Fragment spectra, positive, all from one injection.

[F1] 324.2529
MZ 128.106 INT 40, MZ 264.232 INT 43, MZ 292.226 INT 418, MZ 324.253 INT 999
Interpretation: Likely formula C19H33NO3 ([M+H]+, ion C19H34NO3+). (p = 0.72). tR 297 s.
Peak formulas, by exact mass: 324.253: precursor | 292.226: C18H30NO2+ (loss of CH4O) | 264.232: C17H30NO+ (loss of C2H4O2) | 128.106: C7H14NO+ (loss of C12H20O2)

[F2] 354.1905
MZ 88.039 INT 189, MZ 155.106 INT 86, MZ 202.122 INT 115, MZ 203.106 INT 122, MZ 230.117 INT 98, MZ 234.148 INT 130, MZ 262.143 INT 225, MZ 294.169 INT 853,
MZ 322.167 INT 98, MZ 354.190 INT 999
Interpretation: Likely formula C18H27NO6 ([M+H]+, ion C18H28NO6+). Likely class: Carboxylic acids and derivatives. (p = 0.93). tR 299 s.
Peak formulas, by exact mass: 354.190: precursor | 294.169: C16H24NO4+ (loss of C2H4O2) | 262.143: C15H20NO3+ (loss of C3H8O3) | 234.148: C14H20NO2+ (loss of C4H8O4) | 203.106: C13H15O2+ (loss of C5H13NO4) | 202.122: C13H16NO+ (loss of C5H12O5) | 155.106: C9H15O2+ (loss of C9H13NO4) | 88.039: C3H6NO2+
Chance of each structure for C18H27NO6 [M+H]+: COC(=O)CC1C(C(C)=CC=CC(C)C(=O)OC)CNC1C(=O)OC (in silico) 0.12 | not listed 0.88

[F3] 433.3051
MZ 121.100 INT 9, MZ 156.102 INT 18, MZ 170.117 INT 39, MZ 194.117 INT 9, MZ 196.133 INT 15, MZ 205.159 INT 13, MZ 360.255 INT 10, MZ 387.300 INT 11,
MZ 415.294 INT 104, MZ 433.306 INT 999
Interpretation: Likely formula C25H40N2O4 ([M+H]+, ion C25H41N2O4+). (p = 0.77). tR 301 s.
Peak formulas, by exact mass: 433.306: precursor | 415.294: C25H39N2O3+ (loss of H2O) | 387.300: C24H39N2O2+ (loss of CH2O2) | 205.159: C14H21O+ | 196.133: C11H18NO2+ | 194.117: C11H16NO2+ | 170.117: C9H16NO2+ | 156.102: C8H14NO2+ | 121.100: C9H13+

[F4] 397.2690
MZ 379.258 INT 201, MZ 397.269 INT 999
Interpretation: Composition C21H37N2O5+; not identified further. (p = 0.99). tR 306 s.
Peak formulas, by exact mass: 397.269: precursor | 379.258: C21H35N2O4+ (loss of H2O)

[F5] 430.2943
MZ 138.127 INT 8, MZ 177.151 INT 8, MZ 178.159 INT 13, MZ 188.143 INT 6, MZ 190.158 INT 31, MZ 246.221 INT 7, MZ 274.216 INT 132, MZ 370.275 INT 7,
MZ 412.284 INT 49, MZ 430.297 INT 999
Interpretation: No confident match or formula. tR 311 s.

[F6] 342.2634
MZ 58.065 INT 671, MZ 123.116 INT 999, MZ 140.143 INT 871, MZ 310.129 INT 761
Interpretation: Composition C19H36NO4+; not identified further. (p = 1.00). tR 311 s.
Peak formulas, by exact mass: 140.143: C9H18N+ | 123.116: C9H15+ | 58.065: C3H8N+

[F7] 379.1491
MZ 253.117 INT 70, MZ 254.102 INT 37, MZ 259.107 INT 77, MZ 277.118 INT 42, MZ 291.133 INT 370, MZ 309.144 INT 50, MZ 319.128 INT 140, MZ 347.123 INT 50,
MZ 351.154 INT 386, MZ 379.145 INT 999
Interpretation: No confident match or formula. tR 319 s.

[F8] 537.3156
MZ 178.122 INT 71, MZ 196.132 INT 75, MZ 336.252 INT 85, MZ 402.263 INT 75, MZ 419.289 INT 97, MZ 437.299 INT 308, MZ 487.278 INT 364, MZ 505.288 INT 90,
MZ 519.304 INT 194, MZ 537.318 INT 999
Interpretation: Ion formula probably C28H45N2O8+. (p = 0.79). tR 320 s.
Peak formulas, by exact mass: 537.318: precursor | 519.304: C28H43N2O7+ (loss of H2O) | 505.288: C27H41N2O7+ (loss of CH4O) | 487.278: C27H39N2O6+ (loss of CH6O2) | 437.299: C24H41N2O5+ (loss of C4H4O3) | 419.289: C24H39N2O4+ (loss of C4H6O4) | 402.263: C24H36NO4+ (loss of C4H9NO4) | 336.252: C20H34NO3+ | 196.132: C11H18NO2+ | 178.122: C11H16NO+

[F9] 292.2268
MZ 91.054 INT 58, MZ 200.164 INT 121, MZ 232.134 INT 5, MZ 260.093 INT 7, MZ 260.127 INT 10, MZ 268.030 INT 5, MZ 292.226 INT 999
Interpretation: Likely formula C18H29NO2 ([M+H]+, ion C18H30NO2+). (p = 0.91). tR 324 s.
Peak formulas, by exact mass: 292.226: precursor | 200.164: C11H22NO2+ (loss of C7H8) | 91.054: C7H7+

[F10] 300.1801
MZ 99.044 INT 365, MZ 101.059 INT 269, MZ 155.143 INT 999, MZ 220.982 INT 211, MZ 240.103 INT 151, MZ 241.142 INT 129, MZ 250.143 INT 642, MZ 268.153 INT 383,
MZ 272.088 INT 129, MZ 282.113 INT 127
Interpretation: Composition C15H26NO5+; not identified further. (p = 0.91). tR 325 s.
Peak formulas, by exact mass: 268.153: C14H22NO4+ (loss of CH4O) | 250.143: C14H20NO3+ (loss of CH6O2) | 241.142: C13H21O4+ (loss of C2H5NO) | 155.143: C10H19O+ (loss of C5H7NO4) | 101.059: C5H9O2+ (loss of C10H17NO3) | 99.044: C5H7O2+

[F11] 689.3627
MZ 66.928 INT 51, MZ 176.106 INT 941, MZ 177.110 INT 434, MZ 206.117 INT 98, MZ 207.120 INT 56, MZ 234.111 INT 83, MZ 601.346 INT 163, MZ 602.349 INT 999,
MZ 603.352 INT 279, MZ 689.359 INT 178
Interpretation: No annotation. tR 332 s.

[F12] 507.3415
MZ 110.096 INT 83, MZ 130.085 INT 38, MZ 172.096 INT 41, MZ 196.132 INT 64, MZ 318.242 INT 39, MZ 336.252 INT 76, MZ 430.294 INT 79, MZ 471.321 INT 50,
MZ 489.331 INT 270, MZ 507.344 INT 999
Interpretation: Composition C28H47N2O6+; not identified further. (p = 0.99). tR 333 s.
Peak formulas, by exact mass: 507.344: precursor | 489.331: C28H45N2O5+ (loss of H2O) | 471.321: C28H43N2O4+ (loss of 2 H2O) | 430.294: C26H40NO4+ (loss of C2H7NO2) | 336.252: C20H34NO3+ (loss of C8H13NO3) | 318.242: C20H32NO2+ (loss of C8H15NO4) | 196.132: C11H18NO2+ | 172.096: C8H14NO3+ | 130.085: C6H12NO2+ | 110.096: C7H12N+

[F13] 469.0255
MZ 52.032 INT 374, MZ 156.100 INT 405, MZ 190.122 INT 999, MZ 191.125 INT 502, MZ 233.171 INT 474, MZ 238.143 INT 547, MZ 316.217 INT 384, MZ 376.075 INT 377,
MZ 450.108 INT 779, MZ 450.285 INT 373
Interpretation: No annotation. tR 338 s.

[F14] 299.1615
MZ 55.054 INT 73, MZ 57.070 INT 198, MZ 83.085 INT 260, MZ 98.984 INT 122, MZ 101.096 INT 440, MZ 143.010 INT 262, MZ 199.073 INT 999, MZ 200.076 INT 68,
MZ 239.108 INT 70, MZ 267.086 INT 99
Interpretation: Level 3: C12H27O6P | [M+H]+ | Bis(2-butoxyethyl) hydrogen phosphate or isomer | P(=O)(O)(OCCOCCCC)OCCOCCCC. tR 341 s.
Peak formulas, by exact mass: 199.073: C6H16O5P+ (loss of C6H12O) | 143.010: C2H8O5P+ (loss of C10H20O) | 101.096: C6H13O+ (loss of C6H15O5P) | 98.984: H4O4P+ | 83.085: C6H11+ | 57.070: C4H9+ | 55.054: C4H7+

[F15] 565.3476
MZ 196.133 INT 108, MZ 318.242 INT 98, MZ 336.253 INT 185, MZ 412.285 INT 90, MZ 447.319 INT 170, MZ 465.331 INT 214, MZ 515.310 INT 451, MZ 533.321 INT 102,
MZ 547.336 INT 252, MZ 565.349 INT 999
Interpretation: Composition C30H49N2O8+; not identified further. (p = 0.95). tR 346 s.
Peak formulas, by exact mass: 565.349: precursor | 547.336: C30H47N2O7+ (loss of H2O) | 533.321: C29H45N2O7+ (loss of CH4O) | 515.310: C29H43N2O6+ (loss of CH6O2) | 465.331: C26H45N2O5+ (loss of C4H4O3) | 447.319: C26H43N2O4+ (loss of C4H6O4) | 412.285: C26H38NO3+ (loss of C4H11NO5) | 336.253: C20H34NO3+ | 318.242: C20H32NO2+ | 196.133: C11H18NO2+

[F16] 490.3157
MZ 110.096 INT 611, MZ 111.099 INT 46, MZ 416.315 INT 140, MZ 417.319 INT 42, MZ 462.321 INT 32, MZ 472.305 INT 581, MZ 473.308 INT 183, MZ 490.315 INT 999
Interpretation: Ion formula probably C28H44NO6+. (p = 0.62). tR 365 s.
Peak formulas, by exact mass: 490.315: precursor | 472.305: C28H42NO5+ (loss of H2O) | 462.321: C27H44NO5+ (loss of CO) | 416.315: C26H42NO3+ (loss of C2H2O3) | 110.096: C7H12N+

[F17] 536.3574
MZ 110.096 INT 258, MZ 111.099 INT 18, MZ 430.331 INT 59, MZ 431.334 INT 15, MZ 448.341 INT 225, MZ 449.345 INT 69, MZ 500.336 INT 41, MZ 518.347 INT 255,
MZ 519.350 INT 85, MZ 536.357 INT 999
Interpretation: Ion formula probably C30H50NO7+. (p = 0.64). tR 382 s.
Peak formulas, by exact mass: 536.357: precursor | 518.347: C30H48NO6+ (loss of H2O) | 500.336: C30H46NO5+ (loss of 2 H2O) | 448.341: C27H46NO4+ (loss of C3H4O3) | 430.331: C27H44NO3+ (loss of C3H6O4) | 110.096: C7H12N+

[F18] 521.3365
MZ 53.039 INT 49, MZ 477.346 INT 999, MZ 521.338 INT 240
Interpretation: Composition C32H45N2O4+; not identified further. (p = 0.99). tR 383 s.
Peak formulas, by exact mass: 521.338: precursor | 477.346: C31H45N2O2+ (loss of CO2) | 53.039: C4H5+

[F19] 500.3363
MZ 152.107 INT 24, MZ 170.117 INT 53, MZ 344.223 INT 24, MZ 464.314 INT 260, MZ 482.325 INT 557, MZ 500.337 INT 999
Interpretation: Composition C30H46NO5+; not identified further. (p = 1.00). tR 390 s.
Peak formulas, by exact mass: 500.337: precursor | 482.325: C30H44NO4+ (loss of H2O) | 464.314: C30H42NO3+ (loss of 2 H2O) | 170.117: C9H16NO2+ | 152.107: C9H14NO+

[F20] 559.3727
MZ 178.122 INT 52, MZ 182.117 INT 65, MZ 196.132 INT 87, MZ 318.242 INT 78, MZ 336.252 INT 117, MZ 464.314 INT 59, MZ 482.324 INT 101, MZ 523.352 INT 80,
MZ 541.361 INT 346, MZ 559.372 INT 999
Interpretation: Composition C32H51N2O6+; not identified further. (p = 0.98). tR 392 s.
Peak formulas, by exact mass: 559.372: precursor | 541.361: C32H49N2O5+ (loss of H2O) | 523.352: C32H47N2O4+ (loss of 2 H2O) | 482.324: C30H44NO4+ (loss of C2H7NO2) | 464.314: C30H42NO3+ (loss of C2H9NO3) | 336.252: C20H34NO3+ | 318.242: C20H32NO2+ | 196.132: C11H18NO2+ | 182.117: C10H16NO2+ | 178.122: C11H16NO+

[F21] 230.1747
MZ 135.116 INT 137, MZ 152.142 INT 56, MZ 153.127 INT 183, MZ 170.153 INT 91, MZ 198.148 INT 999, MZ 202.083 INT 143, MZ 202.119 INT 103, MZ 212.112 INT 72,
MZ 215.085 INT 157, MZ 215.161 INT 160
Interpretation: Composition C12H24NO3+; not identified further. (p = 0.99). tR 398 s.
Peak formulas, by exact mass: 198.148: C11H20NO2+ (loss of CH4O) | 170.153: C10H20NO+ (loss of C2H4O2) | 153.127: C10H17O+ (loss of C2H7NO2) | 135.116: C10H15+ (loss of C2H9NO3)

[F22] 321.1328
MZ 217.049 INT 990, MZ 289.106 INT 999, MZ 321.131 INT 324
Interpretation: Likely formula C17H20O6 ([M+H]+, ion C17H21O6+). (p = 0.94). tR 408 s.
Peak formulas, by exact mass: 321.131: precursor | 289.106: C16H17O5+ (loss of CH4O) | 217.049: C12H9O4+ (loss of C5H12O2)

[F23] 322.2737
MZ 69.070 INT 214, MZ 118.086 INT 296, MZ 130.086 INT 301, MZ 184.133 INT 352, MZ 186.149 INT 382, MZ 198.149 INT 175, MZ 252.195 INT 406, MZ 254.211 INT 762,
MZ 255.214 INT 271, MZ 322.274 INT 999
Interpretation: Composition C20H36NO2+; not identified further. (p = 1.00). tR 409 s.
Peak formulas, by exact mass: 322.274: precursor | 254.211: C15H28NO2+ (loss of C5H8) | 252.195: C15H26NO2+ (loss of C5H10) | 198.149: C11H20NO2+ (loss of C9H16) | 186.149: C10H20NO2+ (loss of C10H16) | 184.133: C10H18NO2+ (loss of C10H18) | 130.086: C6H12NO2+ (loss of C14H24) | 118.086: C5H12NO2+ | 69.070: C5H9+

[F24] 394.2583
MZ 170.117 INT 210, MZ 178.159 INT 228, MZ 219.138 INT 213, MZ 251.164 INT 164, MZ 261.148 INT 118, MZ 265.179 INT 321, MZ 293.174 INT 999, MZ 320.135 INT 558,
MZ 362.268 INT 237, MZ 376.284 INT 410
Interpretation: Composition C22H36NO5+; not identified further. (p = 0.95). tR 417 s.
Peak formulas, by exact mass: 293.174: C17H25O4+ (loss of C5H11NO) | 265.179: C16H25O3+ (loss of C6H11NO2) | 261.148: C16H21O3+ (loss of C6H15NO2) | 251.164: C15H23O3+ (loss of C7H13NO2) | 219.138: C14H19O2+ (loss of C8H17NO3) | 178.159: C12H20N+ | 170.117: C9H16NO2+

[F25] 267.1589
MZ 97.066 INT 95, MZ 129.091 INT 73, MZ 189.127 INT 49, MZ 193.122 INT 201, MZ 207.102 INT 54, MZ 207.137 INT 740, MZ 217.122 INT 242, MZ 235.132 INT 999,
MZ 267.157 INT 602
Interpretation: Composition C15H23O4+; not identified further. (p = 1.00). tR 418 s.
Peak formulas, by exact mass: 267.157: precursor | 235.132: C14H19O3+ (loss of CH4O) | 217.122: C14H17O2+ (loss of CH6O2) | 207.137: C13H19O2+ (loss of C2H4O2) | 207.102: C12H15O3+ (loss of C3H8O) | 193.122: C12H17O2+ (loss of C3H6O2) | 189.127: C13H17O+ (loss of C2H6O3) | 129.091: C7H13O2+ (loss of C8H10O2)

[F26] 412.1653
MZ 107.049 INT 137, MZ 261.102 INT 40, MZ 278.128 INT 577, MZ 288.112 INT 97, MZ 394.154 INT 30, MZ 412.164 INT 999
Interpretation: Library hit: Coelenteramide; C25H21N3O3; [M+H]+; O=C(Cc1ccc(O)cc1)Nc1ncc(-c2ccc(O)cc2)nc1Cc1ccccc1. (Benzene and substituted derivatives). tR 422 s.
Peak formulas, by exact mass: 412.164: precursor | 394.154: C25H20N3O2+ (loss of H2O) | 288.112: C18H14N3O+ (loss of C7H8O2) | 278.128: C17H16N3O+ (piece *Nc1ncc(-c2ccc(O)cc2)nc1Cc1ccccc1) | 261.102: C17H13N2O+ (piece *c1ncc(-c2ccc(O)cc2)nc1Cc1ccccc1) | 107.049: C7H7O+ hydroxybenzyl

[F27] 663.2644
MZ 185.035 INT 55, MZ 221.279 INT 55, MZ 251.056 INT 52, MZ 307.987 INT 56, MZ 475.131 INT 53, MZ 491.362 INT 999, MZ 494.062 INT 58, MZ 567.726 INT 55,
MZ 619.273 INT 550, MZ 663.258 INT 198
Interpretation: Not annotated. tR 423 s.

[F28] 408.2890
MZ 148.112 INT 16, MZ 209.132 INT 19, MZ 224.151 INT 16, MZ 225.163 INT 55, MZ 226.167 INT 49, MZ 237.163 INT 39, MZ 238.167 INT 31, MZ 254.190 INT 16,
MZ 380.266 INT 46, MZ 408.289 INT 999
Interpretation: Composition C27H38NO2+; not identified further. (p = 0.98). tR 430 s.
Peak formulas, by exact mass: 408.289: precursor | 254.190: C18H24N+ (loss of C9H14O2) | 237.163: C18H21+ (loss of C9H17NO2) | 225.163: C17H21+ (loss of C10H17NO2) | 209.132: C16H17+ (loss of C11H21NO2) | 148.112: C10H14N+

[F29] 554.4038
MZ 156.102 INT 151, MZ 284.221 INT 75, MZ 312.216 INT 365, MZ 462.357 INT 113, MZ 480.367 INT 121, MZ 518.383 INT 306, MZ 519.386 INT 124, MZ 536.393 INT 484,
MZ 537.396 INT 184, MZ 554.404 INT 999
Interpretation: Likely formula C31H55NO7 ([M+H]+, ion C31H56NO7+). (p = 0.75). tR 433 s.
Peak formulas, by exact mass: 554.404: precursor | 536.393: C31H54NO6+ (loss of H2O) | 518.383: C31H52NO5+ (loss of 2 H2O) | 480.367: C28H50NO5+ (loss of C3H6O2) | 462.357: C28H48NO4+ (loss of C3H8O3) | 312.216: C17H30NO4+ | 284.221: C16H30NO3+ | 156.102: C8H14NO2+

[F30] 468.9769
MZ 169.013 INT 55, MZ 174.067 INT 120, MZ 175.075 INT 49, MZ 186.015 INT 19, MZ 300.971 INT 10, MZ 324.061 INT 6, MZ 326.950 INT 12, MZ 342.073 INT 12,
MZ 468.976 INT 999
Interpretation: Unassigned. tR 433 s.

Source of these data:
Instrument: Q Exactive
Run type: standard
Project: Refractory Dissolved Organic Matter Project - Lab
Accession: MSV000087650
